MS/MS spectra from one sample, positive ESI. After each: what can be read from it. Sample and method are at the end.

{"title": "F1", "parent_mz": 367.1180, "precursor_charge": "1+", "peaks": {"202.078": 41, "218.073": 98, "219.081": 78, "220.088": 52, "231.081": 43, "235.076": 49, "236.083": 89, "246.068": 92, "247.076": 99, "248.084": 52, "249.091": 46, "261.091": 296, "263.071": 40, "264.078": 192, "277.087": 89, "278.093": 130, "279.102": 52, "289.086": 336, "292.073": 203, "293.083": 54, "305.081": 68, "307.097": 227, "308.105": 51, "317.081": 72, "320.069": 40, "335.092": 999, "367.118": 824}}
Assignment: Ion formula C21H19O6+; adduct and structure open. Collision energy 27.5.
Peaks:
219.081: C16H11O+
231.081: C17H11O+
235.076: C16H11O2+
247.076: C17H11O2+
249.091: C17H13O2+
261.091: C18H13O2+
263.071: C17H11O3+
264.078: C17H12O3+•
277.087: C18H13O3+ loss of C3H6O3
279.102: C18H15O3+ loss of C3H4O3
289.086: C19H13O3+ loss of C2H6O3
292.073: C18H12O4+•
305.081: C19H13O4+ loss of C2H6O2
307.097: C19H15O4+ loss of C2H4O2
317.081: C20H13O4+ loss of CH6O2
335.092: C20H15O5+ loss of CH4O
367.118: C21H19O6+ precursor

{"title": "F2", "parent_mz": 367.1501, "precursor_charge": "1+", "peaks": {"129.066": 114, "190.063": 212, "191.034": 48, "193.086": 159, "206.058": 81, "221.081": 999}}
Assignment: Likely formula C17H22N2O7 ([M+H]+, ion C17H23N2O7+). Collision energy 27.5.
Peaks:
129.066: C5H9N2O2+
190.063: C11H10O3+•
191.034: C10H7O4+
193.086: C11H13O3+
221.081: C12H13O4+
Chance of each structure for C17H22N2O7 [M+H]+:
COc1cc(C=CC(=O)NC(CCC(N)=O)C(=O)O)cc(OC)c1OC (in silico), p=13%
CNC(=O)NC(=O)C(C)OC(=O)C=Cc1cc(OC)c(OC)c(OC)c1, p=3%
CCNC(=O)NC(=O)COC(=O)C=Cc1cc(OC)c(OC)c(OC)c1, p=3%
not listed, p=81%

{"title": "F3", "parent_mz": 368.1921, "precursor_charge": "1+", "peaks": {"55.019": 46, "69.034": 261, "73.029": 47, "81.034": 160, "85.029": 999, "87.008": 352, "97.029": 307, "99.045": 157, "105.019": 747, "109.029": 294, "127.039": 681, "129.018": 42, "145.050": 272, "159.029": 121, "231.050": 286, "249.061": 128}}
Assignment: Likely formula C15H26O9 ([M+NH4]+, ion C15H30NO9+). Likely class: Fatty Acyls. Collision energy 27.5.
Peaks:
55.019: C3H3O+
69.034: C4H5O+
73.029: C3H5O2+
81.034: C5H5O+
85.029: C4H5O2+
87.008: C3H3O3+
97.029: C5H5O2+
99.045: C5H7O2+
105.019: C3H5O4+
109.029: C6H5O2+
127.039: C6H7O3+
129.018: C5H5O4+
145.050: C6H9O4+
159.029: C6H7O5+
Chance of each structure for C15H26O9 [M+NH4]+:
CCCCCCOC1OC(COC(=O)CC(=O)O)C(O)C(O)C1O (in silico), p=18%
not listed, p=82%

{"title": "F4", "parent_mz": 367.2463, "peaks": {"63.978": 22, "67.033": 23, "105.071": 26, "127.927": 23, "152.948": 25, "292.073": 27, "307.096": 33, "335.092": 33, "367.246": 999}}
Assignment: Unassigned. Collision energy 27.5.

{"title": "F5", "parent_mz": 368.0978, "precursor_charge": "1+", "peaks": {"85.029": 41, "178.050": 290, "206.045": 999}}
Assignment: Ion formula C16H18NO9+; adduct and structure open. Collision energy 27.5.
Peaks:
85.029: C4H5O2+
178.050: C9H8NO3+
206.045: C10H8NO4+

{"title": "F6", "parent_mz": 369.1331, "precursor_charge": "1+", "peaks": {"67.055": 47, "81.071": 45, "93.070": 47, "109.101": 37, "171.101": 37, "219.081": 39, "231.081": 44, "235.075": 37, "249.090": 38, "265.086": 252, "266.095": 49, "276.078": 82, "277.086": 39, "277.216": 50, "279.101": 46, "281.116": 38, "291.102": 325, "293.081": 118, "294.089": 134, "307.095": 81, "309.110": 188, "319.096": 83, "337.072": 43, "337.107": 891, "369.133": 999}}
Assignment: Ion formula C21H21O6+; adduct and structure open. Collision energy 27.5.
Peaks:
67.055: C5H7+
81.071: C6H9+
93.070: C7H9+
109.101: C8H13+
171.101: C9H15O3+
219.081: C16H11O+
231.081: C17H11O+
265.086: C17H13O3+
277.086: C18H13O3+ loss of C3H8O3
279.101: C18H15O3+ loss of C3H6O3
291.102: C19H15O3+ loss of C2H6O3
293.081: C18H13O4+ loss of C3H8O2
294.089: C18H14O4+•
319.096: C20H15O4+ loss of CH6O2
337.107: C20H17O5+ loss of CH4O
369.133: C21H21O6+ precursor

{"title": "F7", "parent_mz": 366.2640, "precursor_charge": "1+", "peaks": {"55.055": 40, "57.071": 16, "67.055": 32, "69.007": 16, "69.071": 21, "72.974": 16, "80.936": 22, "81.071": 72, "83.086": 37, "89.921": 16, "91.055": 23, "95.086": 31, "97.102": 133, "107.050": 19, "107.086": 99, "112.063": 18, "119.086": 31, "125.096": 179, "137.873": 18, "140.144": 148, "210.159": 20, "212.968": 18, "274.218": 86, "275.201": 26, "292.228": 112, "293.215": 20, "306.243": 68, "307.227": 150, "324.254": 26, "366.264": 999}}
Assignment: Ion formula C21H36NO4+; adduct and structure open. Collision energy 27.5.
Peaks:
55.055: C4H7+
57.071: C4H9+
67.055: C5H7+
69.071: C5H9+
81.071: C6H9+
83.086: C6H11+
91.055: C7H7+
95.086: C7H11+
97.102: C7H13+
107.050: C7H7O+
107.086: C8H11+
119.086: C9H11+
125.096: C8H13O+
140.144: C9H18N+
274.218: C18H28NO+ loss of C3H8O3
275.201: C18H27O2+ loss of C3H9NO2
292.228: C18H30NO2+ loss of C3H6O2
293.215: C21H27N+•
306.243: C19H32NO2+ loss of C2H4O2
307.227: C19H31O3+ loss of C2H5NO
324.254: C19H34NO3+ loss of C2H2O
366.264: C21H36NO4+ precursor

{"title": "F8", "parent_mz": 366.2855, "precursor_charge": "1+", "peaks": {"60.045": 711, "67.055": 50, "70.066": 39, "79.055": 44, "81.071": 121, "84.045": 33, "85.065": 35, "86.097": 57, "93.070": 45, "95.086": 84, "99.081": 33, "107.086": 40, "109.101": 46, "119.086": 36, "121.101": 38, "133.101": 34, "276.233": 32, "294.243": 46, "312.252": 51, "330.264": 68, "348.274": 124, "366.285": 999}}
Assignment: Likely formula C18H39NO6 ([M+H]+, ion C18H40NO6+). Collision energy 27.5.
Peaks:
60.045: C2H6NO+
67.055: C5H7+
70.066: C4H8N+
79.055: C6H7+
81.071: C6H9+
84.045: C4H6NO+
85.065: C5H9O+
86.097: C5H12N+
93.070: C7H9+
95.086: C7H11+
99.081: C6H11O+
107.086: C8H11+
109.101: C8H13+
119.086: C9H11+
121.101: C9H13+
133.101: C10H13+
276.233: C18H30NO+ loss of H10O5
294.243: C18H32NO2+ loss of H8O4
330.264: C18H36NO4+ loss of 2 H2O
348.274: C18H38NO5+ loss of H2O
366.285: C18H40NO6+ precursor

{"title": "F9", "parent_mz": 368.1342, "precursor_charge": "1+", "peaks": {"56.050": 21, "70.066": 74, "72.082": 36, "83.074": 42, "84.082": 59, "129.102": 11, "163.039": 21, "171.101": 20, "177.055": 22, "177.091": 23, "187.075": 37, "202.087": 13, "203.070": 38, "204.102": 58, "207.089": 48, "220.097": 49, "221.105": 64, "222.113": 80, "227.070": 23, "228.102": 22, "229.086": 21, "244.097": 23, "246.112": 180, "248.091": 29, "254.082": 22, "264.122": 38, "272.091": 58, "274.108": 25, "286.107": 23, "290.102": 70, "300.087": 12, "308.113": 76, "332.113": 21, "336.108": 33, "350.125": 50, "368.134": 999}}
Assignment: Likely formula C17H21NO8 ([M+H]+, ion C17H22NO8+). Collision energy 27.5.
Peaks:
56.050: C3H6N+
70.066: C4H8N+
72.082: C4H10N+
84.082: C5H10N+
163.039: C9H7O3+
171.101: C9H15O3+
177.055: C10H9O3+
177.091: C11H13O2+
187.075: C12H11O2+
202.087: C12H12NO2+
203.070: C12H11O3+
204.102: C12H14NO2+
207.089: C11H13NO3+•
220.097: C12H14NO3+
221.105: C12H15NO3+•
222.113: C12H16NO3+
227.070: C14H11O3+
228.102: C14H14NO2+
229.086: C14H13O3+
244.097: C14H14NO3+
246.112: C14H16NO3+
248.091: C13H14NO4+
254.082: C15H12NO3+
272.091: C15H14NO4+ loss of C2H8O4
274.108: C15H16NO4+ loss of C2H6O4
290.102: C15H16NO5+ loss of C2H6O3
300.087: C16H14NO5+ loss of CH8O3
308.113: C15H18NO6+ loss of C2H4O2
332.113: C17H18NO6+ loss of 2 H2O
336.108: C16H18NO7+ loss of CH4O
350.125: C17H20NO7+ loss of H2O
368.134: C17H22NO8+ precursor

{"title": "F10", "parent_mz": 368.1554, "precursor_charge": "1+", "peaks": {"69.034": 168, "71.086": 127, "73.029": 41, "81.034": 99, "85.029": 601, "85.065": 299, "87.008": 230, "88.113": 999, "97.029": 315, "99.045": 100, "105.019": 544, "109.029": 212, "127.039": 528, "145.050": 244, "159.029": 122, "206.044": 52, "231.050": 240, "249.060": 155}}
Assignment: Ion formula C14H26NO10+; adduct and structure open. Collision energy 27.5.
Peaks:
69.034: C4H5O+
71.086: C5H11+
73.029: C3H5O2+
81.034: C5H5O+
85.029: C4H5O2+
85.065: C5H9O+
87.008: C3H3O3+
97.029: C5H5O2+
99.045: C5H7O2+
105.019: C3H5O4+
109.029: C6H5O2+
127.039: C6H7O3+
145.050: C6H9O4+
159.029: C6H7O5+
249.060: C9H13O8+

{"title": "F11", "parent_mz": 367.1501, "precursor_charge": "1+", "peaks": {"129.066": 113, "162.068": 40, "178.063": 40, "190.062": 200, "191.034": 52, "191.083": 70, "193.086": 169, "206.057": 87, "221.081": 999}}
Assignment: Likely formula C17H22N2O7 ([M+H]+, ion C17H23N2O7+). Collision energy 27.5.
Peaks:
129.066: C5H9N2O2+
190.062: C11H10O3+•
191.034: C10H7O4+
191.083: C10H11N2O2+
193.086: C11H13O3+
221.081: C12H13O4+
Chance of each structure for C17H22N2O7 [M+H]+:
COc1cc(C=CC(=O)NC(CCC(N)=O)C(=O)O)cc(OC)c1OC (in silico), p=13%
CNC(=O)NC(=O)C(C)OC(=O)C=Cc1cc(OC)c(OC)c(OC)c1, p=3%
CCNC(=O)NC(=O)COC(=O)C=Cc1cc(OC)c(OC)c(OC)c1, p=3%
not listed, p=81%

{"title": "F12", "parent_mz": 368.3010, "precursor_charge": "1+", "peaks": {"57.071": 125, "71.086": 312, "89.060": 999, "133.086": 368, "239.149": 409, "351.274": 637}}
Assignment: Likely formula C18H38O6 ([M+NH4]+, ion C18H42NO6+). Likely class: Organooxygen compounds. Collision energy 27.5.
Peaks:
57.071: C4H9+
71.086: C5H11+
89.060: C4H9O2+
133.086: C6H13O3+
239.149: C10H23O6+
351.274: C18H39O6+ loss of NH3
Chance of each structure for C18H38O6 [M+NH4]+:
3,6,9,12,15-Pentaoxatricosan-1-ol, CCCCCCCCOCCOCCOCCOCCOCCO, p=29%
CCC(C)CCCCOCCOCCOCCOCCOCCO, p=11%
not listed, p=60%

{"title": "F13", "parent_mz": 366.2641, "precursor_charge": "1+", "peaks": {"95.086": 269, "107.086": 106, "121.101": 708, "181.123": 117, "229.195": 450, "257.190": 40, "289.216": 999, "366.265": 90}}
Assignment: Ion formula C21H36NO4+; adduct and structure open. Collision energy 27.5.
Peaks:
95.086: C7H11+
107.086: C8H11+
121.101: C9H13+
181.123: C11H17O2+
229.195: C17H25+
257.190: C18H25O+
289.216: C19H29O2+ loss of C2H7NO2
366.265: C21H36NO4+ precursor

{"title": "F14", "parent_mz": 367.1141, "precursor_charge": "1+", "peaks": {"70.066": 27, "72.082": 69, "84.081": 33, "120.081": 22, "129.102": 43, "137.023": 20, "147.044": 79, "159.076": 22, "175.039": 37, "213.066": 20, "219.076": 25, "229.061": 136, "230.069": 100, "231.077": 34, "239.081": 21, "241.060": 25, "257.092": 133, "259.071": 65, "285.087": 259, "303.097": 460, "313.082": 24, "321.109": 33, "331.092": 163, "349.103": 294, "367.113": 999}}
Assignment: Likely formula C16H18N2O8 ([M+H]+, ion C16H19N2O8+). Collision energy 27.5.
Peaks:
70.066: C4H8N+
72.082: C4H10N+
84.081: C5H10N+
120.081: C8H10N+
129.102: C6H13N2O+
137.023: C7H5O3+
147.044: C9H7O2+
159.076: C6H11N2O3+
175.039: C10H7O3+
213.066: C12H9N2O2+
229.061: C12H9N2O3+
230.069: C12H10N2O3+•
231.077: C12H11N2O3+
239.081: C14H11N2O2+
241.060: C13H9N2O3+
257.092: C14H13N2O3+
259.071: C13H11N2O4+
285.087: C15H13N2O4+ loss of CH6O4
303.097: C15H15N2O5+ loss of CH2O2 + H2O
313.082: C16H13N2O5+ loss of 3 H2O
321.109: C15H17N2O6+ loss of CH2O2
331.092: C16H15N2O6+ loss of 2 H2O
349.103: C16H17N2O7+ loss of H2O
367.113: C16H19N2O8+ precursor

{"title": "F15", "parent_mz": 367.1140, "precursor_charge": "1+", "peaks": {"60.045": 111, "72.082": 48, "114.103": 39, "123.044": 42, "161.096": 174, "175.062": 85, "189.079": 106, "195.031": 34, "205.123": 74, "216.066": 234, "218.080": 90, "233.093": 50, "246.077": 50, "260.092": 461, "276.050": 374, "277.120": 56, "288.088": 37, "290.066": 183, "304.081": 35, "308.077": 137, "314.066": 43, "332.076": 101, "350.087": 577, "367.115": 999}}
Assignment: Ion formula probably C16H19N2O8+. Collision energy 27.5.
Peaks:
60.045: C2H6NO+
72.082: C4H10N+
123.044: C7H7O2+
161.096: C11H13O+
175.062: C10H9NO2+•
189.079: C11H11NO2+•
205.123: C13H17O2+
216.066: C12H10NO3+
233.093: C12H13N2O3+
246.077: C13H12NO4+
260.092: C14H14NO4+
276.050: C13H10NO6+ loss of C3H9NO2
277.120: C14H17N2O4+ loss of C2H2O4
288.088: C15H14NO5+ loss of CH5NO3
290.066: C14H12NO6+ loss of C2H7NO2
308.077: C14H14NO7+ loss of C2H5NO
314.066: C16H12NO6+ loss of 2 H2O + NH3
332.076: C16H14NO7+ loss of H2O + NH3
350.087: C16H16NO8+ loss of NH3
367.115: C16H19N2O8+ precursor

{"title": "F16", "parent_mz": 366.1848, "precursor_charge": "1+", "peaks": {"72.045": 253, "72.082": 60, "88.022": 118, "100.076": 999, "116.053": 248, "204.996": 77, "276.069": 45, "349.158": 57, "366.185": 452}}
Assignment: Likely formula C18H27N3O3S ([M+H]+, ion C18H28N3O3S+). Collision energy 27.5.
Peaks:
72.045: C3H6NO+
72.082: C4H10N+
88.022: C3H6NS+
100.076: C5H10NO+
116.053: C5H10NS+
349.158: C18H25N2O3S+ loss of NH3
366.185: C18H28N3O3S+ precursor

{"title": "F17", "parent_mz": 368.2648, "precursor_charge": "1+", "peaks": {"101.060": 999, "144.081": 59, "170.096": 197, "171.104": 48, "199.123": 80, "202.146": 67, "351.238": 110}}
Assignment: Likely formula C17H34O7 ([M+NH4]+, ion C17H38NO7+). Collision energy 27.5.
Peaks:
101.060: C5H9O2+
170.096: C12H12N+
351.238: C17H35O7+ loss of NH3
Chance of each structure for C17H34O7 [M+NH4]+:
CC(=O)OCC(C)OCC(C)OCC(C)OCC(C)OCC(C)O (in silico), p=8%
CC(=O)OCCCOCCCOCCCOCCCOCCCO (in silico), p=5%
CC(=O)OC(C)COC(C)COC(C)COC(C)COC(C)CO (in silico), p=3%
not listed, p=84%

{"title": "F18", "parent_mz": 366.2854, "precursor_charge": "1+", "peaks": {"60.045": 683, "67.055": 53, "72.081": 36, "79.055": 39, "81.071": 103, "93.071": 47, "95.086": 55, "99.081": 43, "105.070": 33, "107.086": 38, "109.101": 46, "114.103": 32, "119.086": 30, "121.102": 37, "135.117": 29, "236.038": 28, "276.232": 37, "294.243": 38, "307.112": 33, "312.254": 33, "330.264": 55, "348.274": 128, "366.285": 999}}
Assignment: Likely formula C18H39NO6 ([M+H]+, ion C18H40NO6+). Collision energy 27.5.
Peaks:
60.045: C2H6NO+
67.055: C5H7+
72.081: C4H10N+
79.055: C6H7+
81.071: C6H9+
93.071: C7H9+
95.086: C7H11+
99.081: C6H11O+
105.070: C8H9+
107.086: C8H11+
109.101: C8H13+
119.086: C9H11+
121.102: C9H13+
135.117: C10H15+
276.232: C18H30NO+ loss of H10O5
294.243: C18H32NO2+ loss of H8O4
312.254: C18H34NO3+ loss of 3 H2O
330.264: C18H36NO4+ loss of 2 H2O
348.274: C18H38NO5+ loss of H2O
366.285: C18H40NO6+ precursor

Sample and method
Species named by the depositors: Selaginella moellendorffii
MS platform: Q Exactive
Data set: Reference metabolome of Selaginella moellendorffii, several tissues, redundant spectra removed
